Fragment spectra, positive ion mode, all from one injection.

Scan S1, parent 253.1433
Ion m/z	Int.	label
193.1224	100.00	C12H17O2+ loss of C2H4O2
221.1175	94.09	C13H17O3+ loss of CH4O
253.1428	15.61	C14H21O4+ precursor
137.0598	13.48	C8H9O2+
165.0548	9.56	C9H9O3+ loss of C5H12O
83.0856	5.44	C6H11+
115.0391	4.50	C5H7O3+
Assignment: Ion C14H21O4+, likely [M+H]+ of C14H20O4; structure open. Elutes at 10.6 min.
Possible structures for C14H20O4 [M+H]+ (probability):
- 9% COC(=O)CCC(=O)C1=C(C)C(=O)CCC1(C)C (in silico)
- 7% COC(=O)C1(C)CC2C(=O)CC1(C)C(=O)C2(C)C
- 84% something else

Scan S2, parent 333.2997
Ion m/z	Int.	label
89.0598	100.00
85.1013	75.00	C6H13+
151.0966	58.94	C6H15O4+
133.0861	20.56
107.0702	6.20	C4H11O3+
233.1535	5.69
122.9785	5.38
Assignment: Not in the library, but it fragments like Triethylene Glycol Monododecyl Ether (CCCCCCCCCCCCOCCOCCOCCO) offset by +14.0157 = +CH2. Likely C19H40O4, observed as [M+H]+. Suggests one more CH2 (methylated form or homolog). The scaffold is a hypothesis. Elutes at 10.9 min.

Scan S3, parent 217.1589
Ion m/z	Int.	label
217.1591	100.00	C15H21O+ precursor
91.0543	59.42	C7H7+
79.0545	50.29	C6H7+
119.0857	48.00	C9H11+ loss of C6H10O
199.1482	40.87	C15H19+ loss of H2O
129.0700	40.75	C10H9+ loss of C5H12O
81.0701	40.72	C6H9+
105.0700	40.23	C8H9+
117.0699	36.21	C9H9+
133.1012	31.52
Assignment: Composition C15H21O+; not identified further. Elutes at 10.6 min.

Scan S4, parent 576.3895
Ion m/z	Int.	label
576.3898	100.00	C33H54NO7+ precursor
104.1070	13.88	C5H14NO+
192.1230	10.30	C8H18NO4+
91.0542	5.11	C7H7+
79.0544	3.93	C6H7+
93.0699	3.47	C7H9+
105.0699	2.96	C8H9+
81.0700	2.45	C6H9+
132.1019	2.42	C6H14NO2+
248.1492	2.25	C11H22NO5+
Assignment: Composition C33H54NO7+; not identified further. Elutes at 10.4 min.

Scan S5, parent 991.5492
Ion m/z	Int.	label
195.0031	100.00	C3H9NaO6P+
507.2699	38.28
313.2734	23.45	C19H37O3+
176.9925	4.34	C3H7NaO5P+
Assignment: Composition C44H90NaO18P2+; not identified further. Elutes at 10.7 min.

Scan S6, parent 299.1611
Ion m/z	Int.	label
299.1622	100.00	C17H24NaO3+ precursor
95.0854	33.22	C7H11+
119.0855	29.83	C9H11+
157.1015	27.83	C12H13+
143.0856	27.22	C11H11+
171.1169	24.59	C13H15+
183.1171	24.40	C14H15+
282.2801	23.81
81.0701	23.48	C6H9+
131.0857	23.46	C10H11+
Assignment: Composition C17H24NaO3+; not identified further. This ion alone may not settle the call. Elutes at 10.4 min.

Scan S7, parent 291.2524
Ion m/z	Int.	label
89.0597	100.00
249.1854	45.63
151.0970	37.77	C6H15O4+
133.0863	24.08
85.1013	23.75	C6H13+
273.1848	21.17
95.0856	21.03	C7H11+
107.0857	18.10	C8H11+
149.0963	17.82
105.0698	10.04	C8H9+
Assignment: Ion C16H35O4+, likely [M+H]+ of C16H34O4; structure open. Elutes at 10.4 min.
Possible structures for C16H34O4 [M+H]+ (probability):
- 27% 2-[2-(2-decoxyethoxy)ethoxy]ethanol, CCCCCCCCCCOCCOCCOCCO
- 4% 2-[2-[2-(8-methylnonoxy)ethoxy]ethoxy]ethanol, CC(C)CCCCCCCOCCOCCOCCO
- 69% something else

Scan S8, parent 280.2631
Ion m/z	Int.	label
263.2368	100.00	C18H31O+ loss of NH3
95.0856	98.88	C7H11+
81.0701	89.50	C6H9+
280.2633	86.52	C18H34NO+ precursor
245.2263	86.38	C18H29+ loss of H2O + NH3
109.1013	73.93	C8H13+
83.0856	52.15	C6H11+
97.1013	42.87	C7H13+
123.1169	41.77	C9H15+
133.1013	29.39
Assignment: Composition C18H34NO+; not identified further. Class: Fatty Acyls. Elutes at 10.9 min.

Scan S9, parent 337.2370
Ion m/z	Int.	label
337.2378	100.00	C20H33O4+ precursor
319.2271	56.35	C20H31O3+ loss of H2O
277.2167	22.44	C18H29O2+ loss of C2H4O2
151.0966	19.92	C6H15O4+
89.0598	13.66
152.1001	12.89
85.1014	8.41	C6H13+
320.2881	7.31
235.1700	7.14	C15H23O2+
95.0857	6.94	C7H11+
Assignment: Composition C20H33O4+; not identified further. Elutes at 10.6 min.

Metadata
Source given for the study: environmental samples
Acquired on: Q Exactive
Study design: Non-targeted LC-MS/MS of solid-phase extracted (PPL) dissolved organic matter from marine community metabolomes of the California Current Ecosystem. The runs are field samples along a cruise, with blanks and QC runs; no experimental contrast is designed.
Latitude and longitude as deposited: 34.85 N, 121.59 W
Material: seawater dissolved organic matter
Extract: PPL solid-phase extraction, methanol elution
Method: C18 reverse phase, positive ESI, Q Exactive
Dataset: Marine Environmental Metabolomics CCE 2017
